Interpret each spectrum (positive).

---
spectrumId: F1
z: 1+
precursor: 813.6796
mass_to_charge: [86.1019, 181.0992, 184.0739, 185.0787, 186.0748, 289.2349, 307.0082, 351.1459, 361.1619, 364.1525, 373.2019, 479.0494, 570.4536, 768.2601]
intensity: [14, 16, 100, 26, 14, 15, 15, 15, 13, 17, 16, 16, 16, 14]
SM 42:2;O2, C47H93N2O6P, [M+H]+; sphingomyelin by its class-specific fragments. Only the total of carbons and double bonds is known. Elutes at 607 s.
Annotated peaks: m/z 184.0739 C5H15NO4P+ | m/z 181.0992 C7H18O3P+

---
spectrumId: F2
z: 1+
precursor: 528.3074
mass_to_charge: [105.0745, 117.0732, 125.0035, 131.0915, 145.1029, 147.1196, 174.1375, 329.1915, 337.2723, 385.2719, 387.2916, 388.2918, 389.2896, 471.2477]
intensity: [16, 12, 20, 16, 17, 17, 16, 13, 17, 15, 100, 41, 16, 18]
[M+H]+ of LPE 22:5, C27H46NO7P (rule-based lipid annotation). Double-bond position and branching are not determined. Elutes at 399 s.
Annotated peaks: m/z 471.2477 C24H40O7P+ (loss of C3H7N) | m/z 387.2916 C25H39O3+ (loss of C2H8NO4P) | m/z 337.2723 C21H37O3+ (loss of C6H10NO4P)

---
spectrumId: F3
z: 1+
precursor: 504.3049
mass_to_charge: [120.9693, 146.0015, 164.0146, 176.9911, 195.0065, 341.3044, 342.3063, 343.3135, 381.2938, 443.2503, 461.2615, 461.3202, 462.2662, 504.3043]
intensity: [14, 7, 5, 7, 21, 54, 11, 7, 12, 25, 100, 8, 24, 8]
C23H48NO7P, [M+Na]+: LPE 18:0 or an isomer (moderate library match). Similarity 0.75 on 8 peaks. Elutes at 446 s.
Annotated peaks: m/z 504.3043 precursor | m/z 461.2615 C21H43NaO7P+ (loss of C2H5N) | m/z 341.3044 C21H41O3+ (loss of C2H7NNaO4P) | m/z 120.9693 C2H2O4P+

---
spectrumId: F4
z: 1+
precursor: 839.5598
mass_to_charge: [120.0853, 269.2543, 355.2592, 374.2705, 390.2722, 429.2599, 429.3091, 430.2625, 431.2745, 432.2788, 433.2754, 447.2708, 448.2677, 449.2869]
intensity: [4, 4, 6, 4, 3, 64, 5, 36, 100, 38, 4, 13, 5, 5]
The ion is C48H80NaO10+. Confidence 1.00. Elutes at 313 s.
Annotated peaks: m/z 355.2592 C22H36NaO2+

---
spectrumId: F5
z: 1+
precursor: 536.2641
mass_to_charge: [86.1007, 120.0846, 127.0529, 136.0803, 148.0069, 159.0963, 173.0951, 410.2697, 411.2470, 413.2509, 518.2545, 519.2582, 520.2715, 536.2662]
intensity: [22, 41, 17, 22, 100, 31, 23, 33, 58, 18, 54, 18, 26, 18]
The ion is C26H43NNaO7S+. Class: Steroids and steroid derivatives. Confidence 0.91. Elutes at 272 s.
Annotated peaks: m/z 536.2662 precursor | m/z 518.2545 C26H41NNaO6S+ (loss of H2O) | m/z 173.0951 C12H13O+ | m/z 148.0069 C4H6NO3S+ | m/z 120.0846 C5H14NS+

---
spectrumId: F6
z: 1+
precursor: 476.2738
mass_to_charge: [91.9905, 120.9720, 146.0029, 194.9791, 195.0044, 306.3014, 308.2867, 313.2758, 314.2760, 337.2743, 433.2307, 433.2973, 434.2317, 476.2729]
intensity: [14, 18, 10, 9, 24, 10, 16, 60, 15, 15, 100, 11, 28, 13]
The ion is C21H44NNaO7P+. Class: Glycerophospholipids. Confidence 0.98. Elutes at 408 s.
Annotated peaks: m/z 476.2729 precursor | m/z 433.2307 C19H39NaO7P+ (loss of C2H5N)

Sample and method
Source: Mus musculus
Acquired on: maXis
Sample: extract: ethanol-water (9:1); health: healthy; sex: female; method: extraction ethanol-water (9:1); C18 positive ESI; genotype: specific pathogen free
Dataset: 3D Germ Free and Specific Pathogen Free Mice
